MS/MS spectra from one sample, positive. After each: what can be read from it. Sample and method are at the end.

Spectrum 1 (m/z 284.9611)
80.9479:16, 98.9842:18, 124.9998:134, 160.9764:138, 186.9921:251, 195.0876:34, 195.0991:23, 202.1316:15, 205.9760:52, 216.9226:161, 217.0812:20, 222.9685:999, 223.1146:12, 223.9713:15, 248.9848:21 C6H12Cl2O4P+ (loss of HCl), 264.1052:12, 273.8190:63
Assignment: [M+H]+, C6H12Cl3O4P, O=P(OCCCl)(OCCCl)OCCCl, Tris(2-chloroethyl) phosphate [level 2]. Eluted at 1.1 min.

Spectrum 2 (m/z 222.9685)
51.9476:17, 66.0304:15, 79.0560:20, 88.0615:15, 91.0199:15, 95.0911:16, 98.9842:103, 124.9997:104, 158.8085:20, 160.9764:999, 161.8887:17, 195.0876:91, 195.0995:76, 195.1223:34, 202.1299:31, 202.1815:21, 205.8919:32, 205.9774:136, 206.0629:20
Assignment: Ion formula C4H10Cl2O4P+; adduct and structure open. May be an in-source fragment. Confidence 0.95. Eluted at 1.1 min.

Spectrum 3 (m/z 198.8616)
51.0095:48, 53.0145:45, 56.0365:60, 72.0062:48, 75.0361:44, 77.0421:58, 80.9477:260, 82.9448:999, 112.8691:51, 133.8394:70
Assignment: No annotation. Eluted at 1.2 min.

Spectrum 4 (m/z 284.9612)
98.9844:12, 124.9999:137, 160.9765:150, 186.9921:250, 195.0876:35, 195.1227:94, 205.9781:40, 222.9686:999, 239.1486:43, 248.9845:27 C6H12Cl2O4P+ (loss of HCl), 273.8191:47
Assignment: Putatively Tris(2-chloroethyl) phosphate (C6H12Cl3O4P, [M+H]+): O=P(OCCCl)(OCCCl)OCCCl. Eluted at 1.4 min.

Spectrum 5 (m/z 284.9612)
98.9842:18, 124.9999:118, 160.9765:143, 186.9922:258, 195.0876:37, 195.1227:35, 205.9738:35, 222.9686:999, 223.1132:14, 223.9714:10, 239.1486:14, 248.9842:25 C6H12Cl2O4P+ (loss of HCl), 272.1228:10, 272.1277:10
Assignment: Level 2: Tris(2-chloroethyl) phosphate | C6H12Cl3O4P | [M+H]+ | C(CCl)OP(=O)(OCCCl)OCCCl. Eluted at 1.4 min.

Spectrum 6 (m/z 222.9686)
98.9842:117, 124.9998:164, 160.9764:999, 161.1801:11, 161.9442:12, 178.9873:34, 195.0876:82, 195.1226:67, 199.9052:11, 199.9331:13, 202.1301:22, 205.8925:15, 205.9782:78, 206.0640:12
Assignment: Ion formula C4H10Cl2O4P+; adduct and structure open. May be an in-source fragment. Confidence 0.95. Eluted at 1.4 min.

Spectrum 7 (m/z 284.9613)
98.9841:19, 124.9997:142, 160.9762:148, 186.9919:248, 195.0876:36, 195.1226:19, 205.9804:35, 222.9683:999, 223.1132:12, 248.9839:21 C6H12Cl2O4P+ (loss of HCl)
Assignment: C6H12Cl3O4P, seen as [M+H]+. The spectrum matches Tris(2-chloroethyl) phosphate, O=P(OCCCl)(OCCCl)OCCCl (MSI level 2). Eluted at 1.5 min.

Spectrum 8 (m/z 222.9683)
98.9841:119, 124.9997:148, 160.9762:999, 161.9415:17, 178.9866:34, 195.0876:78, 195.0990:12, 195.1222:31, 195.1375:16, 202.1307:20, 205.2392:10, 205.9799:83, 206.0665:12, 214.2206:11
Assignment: Ion formula C4H10Cl2O4P+; adduct and structure open. May be an in-source fragment. Confidence 0.95. Eluted at 1.5 min.

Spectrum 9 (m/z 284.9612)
98.9842:17, 124.9998:117, 160.9764:142, 186.9920:258, 195.0876:26, 195.1227:14, 205.9811:27, 222.9684:999, 223.1143:12, 248.9843:23 C6H12Cl2O4P+ (loss of HCl), 273.8186:35
Assignment: Tris(2-chloroethyl) phosphate, C6H12Cl3O4P, [M+H]+, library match (level 2). SMILES O=P(OCCCl)(OCCCl)OCCCl. Eluted at 1.6 min.

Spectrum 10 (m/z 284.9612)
98.9843:19, 125.0000:129, 160.9766:154, 186.9922:265, 195.0876:31, 195.1227:23, 205.9813:31, 222.9687:999, 223.1134:10, 239.1487:10, 248.9845:23 C6H12Cl2O4P+ (loss of HCl), 273.8191:36
Assignment: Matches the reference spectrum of Tris(2-chloroethyl) phosphate. Formula C6H12Cl3O4P, ion [M+H]+, structure C(Cl)COP(=O)(OCCCl)OCCCl. Eluted at 1.7 min.

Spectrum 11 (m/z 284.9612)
98.9842:14, 124.9998:128, 160.9763:161, 186.9920:249, 195.0876:30, 195.1227:36, 205.9820:32, 222.9685:999, 223.1133:11, 239.1485:14, 248.9846:22 C6H12Cl2O4P+ (loss of HCl), 273.8190:39
Assignment: Level 2: Tris(2-chloroethyl) phosphate | C6H12Cl3O4P | [M+H]+ | O=P(OCCCl)(OCCCl)OCCCl. Eluted at 1.8 min.

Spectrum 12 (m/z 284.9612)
98.9840:13, 124.9997:122, 160.9762:146, 186.9918:251, 195.0876:36, 195.1224:45, 205.9785:35, 222.9682:999, 239.1485:18, 248.9840:22 C6H12Cl2O4P+ (loss of HCl), 273.8185:35
Assignment: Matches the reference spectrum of Tris(2-chloroethyl) phosphate. Formula C6H12Cl3O4P, ion [M+H]+, structure O=P(OCCCl)(OCCCl)OCCCl. Eluted at 1.8 min.

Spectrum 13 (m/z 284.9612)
98.9841:20, 124.9998:127, 160.9763:154, 186.9919:237, 195.0876:34, 195.1225:91, 205.9828:33, 222.9683:999, 239.1485:16, 248.9840:26 C6H12Cl2O4P+ (loss of HCl), 273.8202:36
Assignment: Neutral formula C6H12Cl3O4P ([M+H]+); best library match Tris(2-chloroethyl) phosphate, SMILES O=P(OCCCl)(OCCCl)OCCCl. Eluted at 1.9 min.

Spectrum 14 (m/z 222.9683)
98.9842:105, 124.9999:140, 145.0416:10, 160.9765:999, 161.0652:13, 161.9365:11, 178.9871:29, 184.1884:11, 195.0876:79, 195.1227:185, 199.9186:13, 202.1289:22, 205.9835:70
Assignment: Ion formula C4H10Cl2O4P+; adduct and structure open. May be an in-source fragment. Confidence 0.95. Eluted at 1.9 min.

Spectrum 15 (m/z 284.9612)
98.9843:19, 125.0000:125, 160.9765:140, 186.9922:261, 195.0876:31, 195.1228:195, 205.9865:30, 222.9687:999, 223.1138:10, 239.1488:16, 248.9842:26 C6H12Cl2O4P+ (loss of HCl), 273.8193:38
Assignment: Neutral formula C6H12Cl3O4P ([M+H]+); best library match Tris(2-chloroethyl) phosphate, SMILES C(CCl)OP(=O)(OCCCl)OCCCl. Eluted at 2.0 min.

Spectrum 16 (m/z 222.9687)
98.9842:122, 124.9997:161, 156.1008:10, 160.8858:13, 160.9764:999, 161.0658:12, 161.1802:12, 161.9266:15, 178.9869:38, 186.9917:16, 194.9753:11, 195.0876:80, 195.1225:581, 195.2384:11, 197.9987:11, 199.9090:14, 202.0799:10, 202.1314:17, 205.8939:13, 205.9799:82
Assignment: Ion formula C4H10Cl2O4P+; adduct and structure open. May be an in-source fragment. Confidence 0.95. Eluted at 2.0 min.

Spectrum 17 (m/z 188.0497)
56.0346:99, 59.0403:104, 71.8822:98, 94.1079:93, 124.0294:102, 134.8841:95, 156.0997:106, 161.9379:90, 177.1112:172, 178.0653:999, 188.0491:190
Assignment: Unknown. Eluted at 2.4 min.

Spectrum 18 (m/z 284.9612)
98.9843:17, 124.9998:137, 160.9765:159, 186.9921:281, 195.0876:33, 195.1227:123, 205.9816:34, 222.8217:10, 222.9685:999, 223.1148:10, 239.1488:83, 248.9839:25 C6H12Cl2O4P+ (loss of HCl), 273.8190:41
Assignment: [M+H]+, C6H12Cl3O4P, O=P(OCCCl)(OCCCl)OCCCl, Tris(2-chloroethyl) phosphate [level 2]. Eluted at 2.7 min.

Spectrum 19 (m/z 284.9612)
98.9843:20, 124.9999:132, 160.9764:162, 186.9921:268, 195.0876:34, 195.1227:84, 205.9833:32, 222.9685:999, 223.1129:11, 239.1487:157, 240.1522:20, 248.9844:27 C6H12Cl2O4P+ (loss of HCl), 273.8188:36
Assignment: Level 2: Tris(2-chloroethyl) phosphate | C6H12Cl3O4P | [M+H]+ | C(Cl)COP(=O)(OCCCl)OCCCl. Eluted at 2.8 min.

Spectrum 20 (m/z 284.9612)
98.9842:19, 124.9999:126, 160.9764:150, 186.9921:244, 195.0876:34, 195.1227:76, 205.9816:32, 222.9685:999, 223.1125:11, 239.1487:275, 240.1518:21, 248.9842:27 C6H12Cl2O4P+ (loss of HCl), 273.8188:39
Assignment: Neutral formula C6H12Cl3O4P ([M+H]+); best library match Tris(2-chloroethyl) phosphate, SMILES O=P(OCCCl)(OCCCl)OCCCl. Eluted at 2.9 min.

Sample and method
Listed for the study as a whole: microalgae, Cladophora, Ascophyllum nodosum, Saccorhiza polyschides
Acquired on: LTQ Orbitrap
Preparation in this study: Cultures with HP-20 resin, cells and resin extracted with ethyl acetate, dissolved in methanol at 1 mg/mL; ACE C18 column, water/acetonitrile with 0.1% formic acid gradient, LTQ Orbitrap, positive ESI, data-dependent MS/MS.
Strain: CCAP 931-7
Extract: ethyl acetate
Material: microalgal culture extract
Data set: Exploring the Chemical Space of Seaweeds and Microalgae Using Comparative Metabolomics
